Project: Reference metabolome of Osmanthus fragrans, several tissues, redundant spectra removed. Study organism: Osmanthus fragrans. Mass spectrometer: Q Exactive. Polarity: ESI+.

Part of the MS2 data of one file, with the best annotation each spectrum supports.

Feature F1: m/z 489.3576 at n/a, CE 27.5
Mz 107.086, intensity 354, ion C8H11+ | Mz 119.086, intensity 575, ion C9H11+ | Mz 131.086, intensity 321, ion C10H11+ | Mz 133.101, intensity 337, ion C10H13+ | Mz 147.117, intensity 669, ion C11H15+ | Mz 187.148, intensity 486, ion C14H19+ | Mz 189.164, intensity 429, ion C14H21+ | Mz 201.164, intensity 999, ion C15H21+ | Mz 205.159, intensity 817, ion C14H21O+ | Mz 407.331, intensity 439, ion C29H43O+ (CH6O4 lost)
-> euscaphic acid, CC1CCC2(C(=O)O)CCC3(C)C(=CCC4C5(C)CC(O)C(O)C(C)(C)C5CCC43C)C2C1(C)O or a close isomer (C30H48O5, [M+H]+). Class: Prenol lipids. (p = 0.92).
Chance of each structure for C30H48O5 [M+H]+: euscaphic acid, CC1CCC2(C(=O)O)CCC3(C)C(=CCC4C5(C)CC(O)C(O)C(C)(C)C5CCC43C)C2C1(C)O: 0.49 | arjunic acid, CC1(C)CCC2(C(=O)O)CCC3(C)C(=CCC4C5(C)CC(O)C(O)C(C)(C)C5CCC43C)C2C1O: 0.07 | CC(C(=O)O)C1(O)CCC2C3=CCC4C5(C)CC(O)C(O)C(C)(C)C5CCC4(C)C3(C)CCC21C: 0.04 | CC1(C)CCC2(C(=O)O)CCC3(C)C(=CCC4C5(C)CC(O)C(O)C(C)(C)C5CCC43C)C2(O)C1: 0.04 | none of these: 0.36

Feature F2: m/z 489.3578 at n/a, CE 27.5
Mz 95.086, intensity 480, ion C7H11+ | Mz 107.086, intensity 380, ion C8H11+ | Mz 119.086, intensity 357, ion C9H11+ | Mz 121.102, intensity 429, ion C9H13+ | Mz 135.117, intensity 361, ion C10H15+ | Mz 145.101, intensity 378, ion C11H13+ | Mz 159.117, intensity 336, ion C12H15+ | Mz 191.179, intensity 999, ion C14H23+ | Mz 425.342, intensity 395, ion C29H45O2+ (CH2O2 + H2O lost) | Mz 471.348, intensity 458, ion C30H47O4+ (H2O lost)
-> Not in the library, but it fragments like Platanic acid (CC(=O)C1CCC2(C(=O)O)CCC3(C)C(CCC4C5(C)CCC(O)C(C)(C)C5CCC43C)C12) offset by +30.0106 = +CH2O. Formula C30H48O5, [M+H]+. Treat the relationship as a lead only.

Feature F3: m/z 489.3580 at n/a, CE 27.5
Mz 95.086, intensity 639, ion C7H11+ | Mz 105.070, intensity 515, ion C8H9+ | Mz 107.086, intensity 508, ion C8H11+ | Mz 119.086, intensity 592, ion C9H11+ | Mz 121.101, intensity 407, ion C9H13+ | Mz 145.101, intensity 466, ion C11H13+ | Mz 177.164, intensity 443, ion C13H21+ | Mz 187.148, intensity 519, ion C14H19+ | Mz 203.180, intensity 646, ion C15H23+ | Mz 205.159, intensity 999, ion C14H21O+
-> The ion is C30H49O5+. (p = 1.00)

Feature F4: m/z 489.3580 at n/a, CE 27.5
Mz 95.086, intensity 999, ion C7H11+ | Mz 105.070, intensity 751, ion C8H9+ | Mz 107.086, intensity 831, ion C8H11+ | Mz 119.086, intensity 896, ion C9H11+ | Mz 121.102, intensity 625, ion C9H13+ | Mz 177.164, intensity 751, ion C13H21+ | Mz 191.143, intensity 661, ion C13H19O+ | Mz 203.180, intensity 764, ion C15H23+ | Mz 205.159, intensity 986, ion C14H21O+ | Mz 407.331, intensity 745, ion C29H43O+ (CH6O4 lost)
-> The ion is C30H49O5+. Class: Prenol lipids. (p = 1.00)

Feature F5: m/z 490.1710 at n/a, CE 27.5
Mz 91.055, intensity 80, ion C7H7+ | Mz 93.070, intensity 97, ion C7H9+ | Mz 121.065, intensity 999, ion C8H9O+ | Mz 250.071, intensity 73, ion C12H12NO5+ | Mz 254.066, intensity 176, ion C11H12NO6+ | Mz 268.082, intensity 197, ion C12H14NO6+ | Mz 296.077, intensity 173, ion C13H14NO7+ | Mz 310.092, intensity 244, ion C14H16NO7+ | Mz 338.087, intensity 71, ion C15H16NO8+ | Mz 416.134, intensity 222, ion C21H22NO8+ (C3H6O2 lost)
-> C24H28NO10+; most likely C24H27NO10 as [M+H]+. No structure assigned. Class: Carboxylic acids and derivatives. (p = 0.95)

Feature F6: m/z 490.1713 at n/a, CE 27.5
Mz 91.055, intensity 48, ion C7H7+ | Mz 119.049, intensity 27 | Mz 137.060, intensity 75, ion C8H9O2+ | Mz 152.071, intensity 26 | Mz 180.066, intensity 215, ion C9H10NO3+ | Mz 238.071, intensity 127, ion C11H12NO5+ | Mz 252.087, intensity 999, ion C12H14NO5+ | Mz 280.082, intensity 41, ion C13H14NO6+ | Mz 294.097, intensity 729, ion C14H16NO6+ | Mz 416.134, intensity 109, ion C21H22NO8+ (C3H6O2 lost)
-> Best ion formula, uncertain: C24H28NO10+. (p = 0.57)

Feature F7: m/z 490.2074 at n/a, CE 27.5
Mz 91.055, intensity 363, ion C7H7+ | Mz 119.049, intensity 204, ion C8H7O+ | Mz 137.060, intensity 999, ion C8H9O2+ | Mz 148.039, intensity 95, ion C8H6NO2+ | Mz 180.066, intensity 226, ion C9H10NO3+ | Mz 262.108, intensity 67, ion C14H16NO4+ | Mz 280.118, intensity 491, ion C14H18NO5+ | Mz 294.134, intensity 739, ion C15H20NO5+ | Mz 322.129, intensity 480, ion C16H20NO6+ | Mz 416.170, intensity 111, ion C22H26NO7+ (C3H6O2 lost)
-> C25H32NO9+; most likely C25H31NO9 as [M+H]+. No structure assigned. (p = 0.97)

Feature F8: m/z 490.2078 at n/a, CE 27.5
Mz 91.055, intensity 416, ion C7H7+ | Mz 119.050, intensity 205, ion C8H7O+ | Mz 137.060, intensity 999, ion C8H9O2+ | Mz 148.039, intensity 91, ion C8H6NO2+ | Mz 180.066, intensity 226, ion C9H10NO3+ | Mz 262.107, intensity 62, ion C14H16NO4+ | Mz 280.118, intensity 462, ion C14H18NO5+ | Mz 294.134, intensity 703, ion C15H20NO5+ | Mz 322.129, intensity 445, ion C16H20NO6+ | Mz 416.171, intensity 119, ion C22H26NO7+ (C3H6O2 lost)
-> C25H32NO9+; most likely C25H31NO9 as [M+H]+. No structure assigned. (p = 0.97)

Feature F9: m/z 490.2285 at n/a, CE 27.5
Mz 73.029, intensity 104, ion C3H5O2+ | Mz 85.029, intensity 73, ion C4H5O2+ | Mz 87.045, intensity 117, ion C4H7O2+ | Mz 95.050, intensity 118, ion C6H7O+ | Mz 123.044, intensity 188, ion C7H7O2+ | Mz 151.039, intensity 337, ion C8H7O3+ | Mz 165.055, intensity 999, ion C9H9O3+ | Mz 167.070, intensity 270, ion C9H11O3+ | Mz 183.065, intensity 284, ion C9H11O4+ | Mz 490.229, intensity 769, ion C22H36NO11+ (precursor)
-> The ion is C22H36NO11+. Class: Prenol lipids. (p = 0.99).
Chance of each structure: C=CC1C(OC2OC(CO)C(O)C(O)C2O)OC=C(C(=O)OC)C1CC(=O)OCC[N+](C)(C)C as [M]+ (in silico): 0.14 | C=C(C)CCOC(=O)CC1C(C(=O)OC)=COC(OC2OC(CO)C(O)C(O)C2O)C1=CC as [M+NH4]+: 0.13 | none of these: 0.73

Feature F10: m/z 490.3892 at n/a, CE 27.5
Mz 95.086, intensity 999, ion C7H11+ | Mz 105.070, intensity 609, ion C8H9+ | Mz 107.086, intensity 830, ion C8H11+ | Mz 109.102, intensity 587, ion C8H13+ | Mz 119.086, intensity 935, ion C9H11+ | Mz 121.102, intensity 964, ion C9H13+ | Mz 133.101, intensity 627, ion C10H13+ | Mz 135.117, intensity 579, ion C10H15+ | Mz 437.345, intensity 670 | Mz 455.357, intensity 841
-> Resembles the [M+NH4]+ spectrum of Alisol B 23-acetate (CC(=O)OC(CC(C)C1=C2CC(O)C3C4(C)CCC(=O)C(C)(C)C4CCC3(C)C2(C)CC1)C1OC1(C)C, m/z 532.3997); the precursor differs by -C2H2O. Formula C30H48O4, [M+NH4]+. Reads as an acetyl group removed. The formula is firmer than the structure.

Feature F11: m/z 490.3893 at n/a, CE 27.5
Mz 81.071, intensity 574, ion C6H9+ | Mz 95.086, intensity 999, ion C7H11+ | Mz 105.070, intensity 394, ion C8H9+ | Mz 107.086, intensity 529, ion C8H11+ | Mz 109.102, intensity 400, ion C8H13+ | Mz 119.086, intensity 571, ion C9H11+ | Mz 121.101, intensity 699, ion C9H13+ | Mz 341.284, intensity 420, ion C24H37O+ | Mz 437.343, intensity 500, ion C30H45O2+ (2 H2O + NH3 lost) | Mz 455.354, intensity 938, ion C30H47O3+ (H2O + NH3 lost)
-> Level 3: related to the [M+NH4]+ ion of Alisol B 23-acetate, CC(=O)OC(CC(C)C1=C2CC(O)C3C4(C)CCC(=O)C(C)(C)C4CCC3(C)C2(C)CC1)C1OC1(C)C, with -C2H2O (-42.0106 Da). So [M+NH4]+ of C30H48O4. Reads as an acetyl group removed. The formula is firmer than the structure.

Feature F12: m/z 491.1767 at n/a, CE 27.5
Mz 85.029, intensity 215, ion C4H5O2+ | Mz 123.044, intensity 144, ion C7H7O2+ | Mz 125.060, intensity 217, ion C7H9O2+ | Mz 137.060, intensity 237, ion C8H9O2+ | Mz 151.039, intensity 216, ion C8H7O3+ | Mz 153.055, intensity 475, ion C8H9O3+ | Mz 165.055, intensity 754, ion C9H9O3+ | Mz 166.058, intensity 167 | Mz 167.071, intensity 393, ion C9H11O3+ | Mz 183.065, intensity 999, ion C9H11O4+
-> The ion is C21H31O13+. (p = 0.95)

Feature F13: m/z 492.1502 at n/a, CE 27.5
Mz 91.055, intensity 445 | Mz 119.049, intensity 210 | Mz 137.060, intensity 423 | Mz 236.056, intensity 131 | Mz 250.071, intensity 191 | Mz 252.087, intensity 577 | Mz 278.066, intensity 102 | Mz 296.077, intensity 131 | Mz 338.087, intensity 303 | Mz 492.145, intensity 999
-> No annotation.

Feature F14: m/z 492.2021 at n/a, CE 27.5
Mz 79.055, intensity 143, ion C6H7+ | Mz 103.055, intensity 512, ion C8H7+ | Mz 107.050, intensity 229, ion C7H7O+ | Mz 121.065, intensity 129, ion C8H9O+ | Mz 131.049, intensity 262, ion C9H7O+ | Mz 150.055, intensity 37 | Mz 164.071, intensity 395, ion C9H10NO2+ | Mz 298.107, intensity 58, ion C17H16NO4+ | Mz 312.123, intensity 999, ion C18H18NO4+ | Mz 418.165, intensity 163, ion C25H24NO5+ (C3H6O2 lost)
-> Best ion formula, uncertain: C28H30NO7+. (p = 0.67)

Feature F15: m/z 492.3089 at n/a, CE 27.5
Mz 60.082, intensity 170, ion C3H10N+ | Mz 67.055, intensity 38 | Mz 71.074, intensity 70 | Mz 86.097, intensity 556, ion C5H12N+ | Mz 98.985, intensity 45, ion H4O4P+ | Mz 104.107, intensity 967, ion C5H14NO+ | Mz 125.000, intensity 296, ion C2H6O4P+ | Mz 184.074, intensity 999, ion C5H15NO4P+ | Mz 474.298, intensity 85, ion C24H45NO6P+ (H2O lost) | Mz 492.309, intensity 336, ion C24H47NO7P+ (precursor)
-> lysophosphatidylcholine; LPC 16:2; C24H46NO7P; [M+H]+. The chain is known only by its carbons and double bonds.

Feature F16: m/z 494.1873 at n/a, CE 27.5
Mz 85.029, intensity 999, ion C4H5O2+ | Mz 91.055, intensity 260, ion C7H7+ | Mz 97.029, intensity 222, ion C5H5O2+ | Mz 121.029, intensity 185, ion C7H5O2+ | Mz 127.039, intensity 238, ion C6H7O3+ | Mz 137.060, intensity 352, ion C8H9O2+ | Mz 145.050, intensity 441, ion C6H9O4+ | Mz 153.055, intensity 261, ion C8H9O3+ | Mz 252.086, intensity 233, ion C12H14NO5+ | Mz 296.077, intensity 179
-> The ion is C20H32NO13+. (p = 0.99)

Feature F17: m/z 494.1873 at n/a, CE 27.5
Mz 111.045, intensity 84, ion C6H7O2+ | Mz 121.029, intensity 88, ion C7H5O2+ | Mz 149.023, intensity 217, ion C8H5O3+ | Mz 163.039, intensity 99, ion C9H7O3+ | Mz 181.050, intensity 708, ion C9H9O4+ | Mz 191.034, intensity 146, ion C10H7O4+ | Mz 223.060, intensity 999, ion C11H11O5+ | Mz 255.086, intensity 70, ion C12H15O6+ | Mz 265.071, intensity 219, ion C13H13O6+ | Mz 297.097, intensity 87, ion C14H17O7+
-> C20H32NO13+; most likely C20H28O13 as [M+NH4]+. No structure assigned. Class: Prenol lipids. (p = 1.00).
Chance of each structure for C20H28O13 [M+NH4]+: COC(=O)CC1C(C(=O)OC)=COC(OC2OC(CO)C(O)C(O)C2O)C1=CCOC(C)=O (in silico): 0.19 | C=C(OC(C)=O)C1C(OC2OC(CO)C(O)C(O)C2O)OC=C(C(=O)OC)C1CC(=O)OC (in silico): 0.03 | none of these: 0.78

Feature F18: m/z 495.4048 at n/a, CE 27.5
Mz 57.071, intensity 307, ion C4H9+ | Mz 69.071, intensity 278, ion C5H9+ | Mz 71.086, intensity 146, ion C5H11+ | Mz 81.070, intensity 156, ion C6H9+ | Mz 83.086, intensity 141, ion C6H11+ | Mz 125.060, intensity 152, ion C7H9O2+ | Mz 127.076, intensity 228, ion C7H11O2+ | Mz 139.075, intensity 729, ion C8H11O2+ | Mz 445.368, intensity 320, ion C29H49O3+ (CH6O2 lost) | Mz 477.394, intensity 999, ion C30H53O4+ (H2O lost)
-> The ion is C30H55O5+. (p = 0.99)

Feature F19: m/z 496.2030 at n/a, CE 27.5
Mz 69.034, intensity 64, ion C4H5O+ | Mz 85.029, intensity 397, ion C4H5O2+ | Mz 91.055, intensity 123, ion C7H7+ | Mz 97.029, intensity 106, ion C5H5O2+ | Mz 119.050, intensity 84, ion C8H7O+ | Mz 127.039, intensity 98, ion C6H7O3+ | Mz 137.060, intensity 999, ion C8H9O2+ | Mz 145.050, intensity 175, ion C6H9O4+ | Mz 155.071, intensity 137, ion C8H11O3+ | Mz 163.060, intensity 80, ion C6H11O5+
-> C20H34NO13+; most likely C20H30O13 as [M+NH4]+. No structure assigned. Class: Organooxygen compounds. (p = 0.97)

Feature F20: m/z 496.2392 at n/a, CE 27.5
Mz 91.055, intensity 153, ion C7H7+ | Mz 97.029, intensity 123, ion C5H5O2+ | Mz 105.070, intensity 192, ion C8H9+ | Mz 107.086, intensity 203, ion C8H11+ | Mz 109.102, intensity 361, ion C8H13+ | Mz 133.101, intensity 947, ion C10H13+ | Mz 151.112, intensity 999, ion C10H15O+ | Mz 169.123, intensity 581, ion C10H17O2+ | Mz 187.133, intensity 653, ion C10H19O3+ | Mz 215.128, intensity 118, ion C11H19O4+
-> C21H38NO12+; most likely C21H34O12 as [M+NH4]+. No structure assigned. (p = 0.96)

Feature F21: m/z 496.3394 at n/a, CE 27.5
Mz 60.082, intensity 51, ion C3H10N+ | Mz 71.074, intensity 26 | Mz 86.097, intensity 275, ion C5H12N+ | Mz 98.985, intensity 23 | Mz 104.107, intensity 27 | Mz 125.000, intensity 189, ion C2H6O4P+ | Mz 184.073, intensity 999, ion C5H15NO4P+
-> Fragments are those of a lysophosphatidylcholine. Mass fits LPC 16:0, C24H50NO7P, as [M+H]+. The spectrum gives chain length, not branching or attachment site.

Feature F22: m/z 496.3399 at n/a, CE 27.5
Mz 60.082, intensity 122, ion C3H10N+ | Mz 71.074, intensity 44 | Mz 86.097, intensity 355, ion C5H12N+ | Mz 98.985, intensity 26 | Mz 104.107, intensity 999, ion C5H14NO+ | Mz 125.000, intensity 200, ion C2H6O4P+ | Mz 184.073, intensity 961, ion C5H15NO4P+ | Mz 478.330, intensity 131, ion C24H49NO6P+ (H2O lost) | Mz 496.340, intensity 542, ion C24H51NO7P+ (precursor)
-> lysophosphatidylcholine; LPC 16:0; C24H50NO7P; [M+H]+.

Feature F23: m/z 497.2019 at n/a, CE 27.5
Mz 107.086, intensity 300, ion C8H11+ | Mz 135.081, intensity 999, ion C9H11O+ | Mz 137.060, intensity 142, ion C8H9O2+ | Mz 145.050, intensity 190, ion C6H9O4+ | Mz 153.091, intensity 144, ion C9H13O2+ | Mz 165.055, intensity 130, ion C9H9O3+ | Mz 181.086, intensity 169, ion C10H13O3+ | Mz 199.097, intensity 171, ion C10H15O4+ | Mz 245.081, intensity 296, ion C14H13O4+ | Mz 263.091, intensity 193, ion C14H15O5+
-> The ion is C24H33O11+. (p = 0.99)

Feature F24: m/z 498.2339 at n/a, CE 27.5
Mz 97.029, intensity 125, ion C5H5O2+ | Mz 107.086, intensity 286, ion C8H11+ | Mz 109.029, intensity 139, ion C6H5O2+ | Mz 127.039, intensity 119, ion C6H7O3+ | Mz 135.081, intensity 999, ion C9H11O+ | Mz 145.050, intensity 291, ion C6H9O4+ | Mz 153.091, intensity 122, ion C9H13O2+ | Mz 181.086, intensity 171, ion C10H13O3+ | Mz 199.097, intensity 209, ion C10H15O4+ | Mz 325.130, intensity 121, ion C16H21O7+
-> C24H36NO10+; most likely C24H32O10 as [M+NH4]+. No structure assigned. (p = 0.94)

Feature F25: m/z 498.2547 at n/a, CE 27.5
Mz 69.034, intensity 560, ion C4H5O+ | Mz 70.066, intensity 999 | Mz 81.071, intensity 970, ion C6H9+ | Mz 85.029, intensity 520, ion C4H5O2+ | Mz 93.070, intensity 938, ion C7H9+ | Mz 107.086, intensity 566, ion C8H11+ | Mz 112.076, intensity 894 | Mz 133.101, intensity 659, ion C10H13+ | Mz 140.071, intensity 594 | Mz 151.112, intensity 585, ion C10H15O+
-> The ion is C21H40NO12+. (p = 0.99)

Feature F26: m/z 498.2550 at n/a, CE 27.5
Mz 69.034, intensity 155, ion C4H5O+ | Mz 79.055, intensity 138, ion C6H7+ | Mz 81.071, intensity 770, ion C6H9+ | Mz 87.045, intensity 114, ion C4H7O2+ | Mz 97.029, intensity 145, ion C5H5O2+ | Mz 115.039, intensity 179, ion C5H7O3+ | Mz 133.050, intensity 173, ion C5H9O4+ | Mz 151.112, intensity 141, ion C10H15O+ | Mz 169.123, intensity 999, ion C10H17O2+ | Mz 187.133, intensity 271, ion C10H19O3+
-> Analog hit: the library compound | CC1CCC2(O1)C(C)(C)CC(OC1OC(COC3OCC(O)(CO)C3O)C(O)C(O)C1O)CC2(C)O | [M+NH4]+ | delta -42.0470 | -C3H6. So [M+NH4]+ of C21H36O12. Treat the relationship as a lead only.

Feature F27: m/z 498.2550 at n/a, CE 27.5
Mz 73.029, intensity 149, ion C3H5O2+ | Mz 81.071, intensity 119, ion C6H9+ | Mz 91.055, intensity 127, ion C7H7+ | Mz 105.070, intensity 174, ion C8H9+ | Mz 107.086, intensity 193, ion C8H11+ | Mz 109.102, intensity 301, ion C8H13+ | Mz 133.101, intensity 862, ion C10H13+ | Mz 151.112, intensity 999, ion C10H15O+ | Mz 169.123, intensity 613, ion C10H17O2+ | Mz 187.133, intensity 885, ion C10H19O3+
-> C21H40NO12+; most likely C21H36O12 as [M+NH4]+. No structure assigned. (p = 0.99)

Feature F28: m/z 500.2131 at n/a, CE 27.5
Mz 91.055, intensity 44, ion C7H7+ | Mz 93.071, intensity 72, ion C7H9+ | Mz 103.055, intensity 53, ion C8H7+ | Mz 121.065, intensity 999, ion C8H9O+ | Mz 207.029, intensity 20 | Mz 253.071, intensity 41, ion C12H13O6+
-> C23H34NO11+; most likely C23H30O11 as [M+NH4]+. No structure assigned. (p = 0.73)

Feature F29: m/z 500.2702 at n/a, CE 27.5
Mz 69.034, intensity 116, ion C4H5O+ | Mz 71.050, intensity 115, ion C4H7O+ | Mz 81.071, intensity 186, ion C6H9+ | Mz 85.029, intensity 98, ion C4H5O2+ | Mz 93.070, intensity 148, ion C7H9+ | Mz 97.029, intensity 126, ion C5H5O2+ | Mz 115.039, intensity 176, ion C5H7O3+ | Mz 133.050, intensity 177, ion C5H9O4+ | Mz 135.117, intensity 203, ion C10H15+ | Mz 153.128, intensity 999, ion C10H17O+
-> C21H42NO12+; most likely C21H38O12 as [M+NH4]+. No structure assigned. (p = 0.99)

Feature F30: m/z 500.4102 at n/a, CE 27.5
Mz 95.086, intensity 771, ion C7H11+ | Mz 119.086, intensity 730, ion C9H11+ | Mz 133.101, intensity 738, ion C10H13+ | Mz 147.117, intensity 450, ion C11H15+ | Mz 189.164, intensity 637, ion C14H21+ | Mz 203.179, intensity 999, ion C15H23+ | Mz 207.174, intensity 527, ion C14H23O+ | Mz 247.170, intensity 984, ion C16H23O2+ | Mz 437.344, intensity 650, ion C30H45O2+ (C2H9NO lost) | Mz 455.356, intensity 622
-> The ion is C32H54NO3+. (p = 0.99)

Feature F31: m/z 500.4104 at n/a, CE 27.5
Mz 81.071, intensity 121, ion C6H9+ | Mz 93.070, intensity 112, ion C7H9+ | Mz 95.086, intensity 196, ion C7H11+ | Mz 107.086, intensity 211, ion C8H11+ | Mz 109.102, intensity 138, ion C8H13+ | Mz 119.086, intensity 151, ion C9H11+ | Mz 121.102, intensity 146, ion C9H13+ | Mz 135.117, intensity 184, ion C10H15+ | Mz 191.180, intensity 215, ion C14H23+ | Mz 500.410, intensity 999, ion C32H54NO3+ (precursor)
-> The ion is C32H54NO3+. (p = 1.00)

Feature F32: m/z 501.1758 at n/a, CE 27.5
Mz 85.029, intensity 233, ion C4H5O2+ | Mz 135.044, intensity 999, ion C8H7O2+ | Mz 161.060, intensity 132, ion C10H9O2+ | Mz 175.076, intensity 457, ion C11H11O2+ | Mz 203.086, intensity 137, ion C16H11+ | Mz 219.081, intensity 130, ion C16H11O+ | Mz 231.081, intensity 145, ion C17H11O+ | Mz 277.086, intensity 128, ion C18H13O3+ | Mz 309.112, intensity 308, ion C19H17O4+ | Mz 321.112, intensity 338, ion C20H17O4+
-> Level 3: related to the [M+H-H2O]+ ion of Dehydrodiconiferyl alcohol 4-O-beta-D-glucopyranoside, COc1cc(C2Oc3c(OC)cc(C=CCO)cc3C2CO)ccc1OC1OC(CO)C(O)C(O)C1O, with -H2 (-2.0157 Da). That gives C26H29O10+. Treat the relationship as a lead only.

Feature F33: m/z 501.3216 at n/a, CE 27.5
Mz 95.086, intensity 194, ion C7H11+ | Mz 105.070, intensity 240, ion C8H9+ | Mz 107.086, intensity 203, ion C8H11+ | Mz 119.086, intensity 342, ion C9H11+ | Mz 121.101, intensity 286, ion C9H13+ | Mz 159.117, intensity 257, ion C12H15+ | Mz 423.290, intensity 485 | Mz 465.300, intensity 632, ion C30H41O4+ (2 H2O lost) | Mz 483.311, intensity 999, ion C30H43O5+ (H2O lost) | Mz 501.321, intensity 845, ion C30H45O6+ (precursor)
-> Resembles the [M+H-H2O]+ spectrum of 9-acetyl-17-hydroxy-10,14-dimethyl-20-oxahexacyclo[11.9.0.0<2,10>.0<4,9>.0<14, 19>.0<19,21>]docosane (CC(=O)C12CCCCC1CC1C3CC4OC45CC(O)CCC5(C)C3CCC12C, m/z 369.2788); the precursor differs by +C5H8O4. Ion formula C30H45O6+. The formula is firmer than the structure.

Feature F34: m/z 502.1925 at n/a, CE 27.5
Mz 87.044, intensity 516, ion C4H7O2+ | Mz 146.060, intensity 191, ion C9H8NO+ | Mz 176.071, intensity 187, ion C10H10NO2+ | Mz 178.086, intensity 589, ion C10H12NO2+ | Mz 204.066, intensity 178, ion C11H10NO3+ | Mz 264.124, intensity 153, ion C14H18NO4+ | Mz 290.103, intensity 135, ion C15H16NO5+ | Mz 308.113, intensity 371, ion C15H18NO6+ | Mz 340.139, intensity 820, ion C16H22NO7+ | Mz 502.193, intensity 999, ion C22H32NO12+ (precursor)
-> The ion is C22H32NO12+. (p = 0.91)

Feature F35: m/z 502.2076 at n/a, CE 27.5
Mz 59.050, intensity 37 | Mz 121.065, intensity 141, ion C8H9O+ | Mz 152.071, intensity 43, ion C8H10NO2+ | Mz 166.050, intensity 56, ion C8H8NO3+ | Mz 180.066, intensity 666, ion C9H10NO3+ | Mz 266.102, intensity 69, ion C13H16NO5+ | Mz 280.118, intensity 650, ion C14H18NO5+ | Mz 308.113, intensity 41, ion C15H18NO6+ | Mz 322.129, intensity 999, ion C16H20NO6+ | Mz 428.171, intensity 130, ion C23H26NO7+ (C3H6O2 lost)
-> The ion is C26H32NO9+. (p = 0.92)

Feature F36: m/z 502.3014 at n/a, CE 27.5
Mz 67.055, intensity 938, ion C5H7+ | Mz 79.055, intensity 713, ion C6H7+ | Mz 81.071, intensity 821, ion C6H9+ | Mz 93.071, intensity 999, ion C7H9+ | Mz 95.086, intensity 817, ion C7H11+ | Mz 107.086, intensity 426, ion C8H11+ | Mz 121.102, intensity 436, ion C9H13+ | Mz 261.222, intensity 932, ion C18H29O+ | Mz 449.254, intensity 978, ion C25H37O7+ (2 H2O + NH3 lost) | Mz 467.264, intensity 416, ion C25H39O8+ (H2O + NH3 lost)
-> C25H44NO9+; most likely C25H40O9 as [M+NH4]+. No structure assigned. (p = 0.98)

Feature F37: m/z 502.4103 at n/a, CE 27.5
Mz 57.071, intensity 237, ion C4H9+ | Mz 67.055, intensity 708, ion C5H7+ | Mz 71.086, intensity 199, ion C5H11+ | Mz 81.071, intensity 155, ion C6H9+ | Mz 95.086, intensity 157, ion C7H11+ | Mz 109.102, intensity 661, ion C8H13+ | Mz 173.117, intensity 186, ion C9H17O3+ | Mz 229.144, intensity 999, ion C12H21O4+ | Mz 313.274, intensity 928, ion C19H37O3+ | Mz 467.373, intensity 619, ion C28H51O5+ (H2O + NH3 lost)
-> Best ion formula, uncertain: C28H56NO6+.

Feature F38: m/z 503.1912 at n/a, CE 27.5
Mz 85.029, intensity 138, ion C4H5O2+ | Mz 137.060, intensity 999, ion C8H9O2+ | Mz 161.060, intensity 125, ion C10H9O2+ | Mz 175.076, intensity 336, ion C11H11O2+ | Mz 199.075, intensity 135, ion C13H11O2+ | Mz 251.107, intensity 92, ion C17H15O2+ | Mz 291.101, intensity 103 | Mz 311.128, intensity 185, ion C19H19O4+ | Mz 323.127, intensity 196 | Mz 503.190, intensity 378, ion C26H31O10+ (precursor)
-> The ion is C26H31O10+. (p = 1.00)
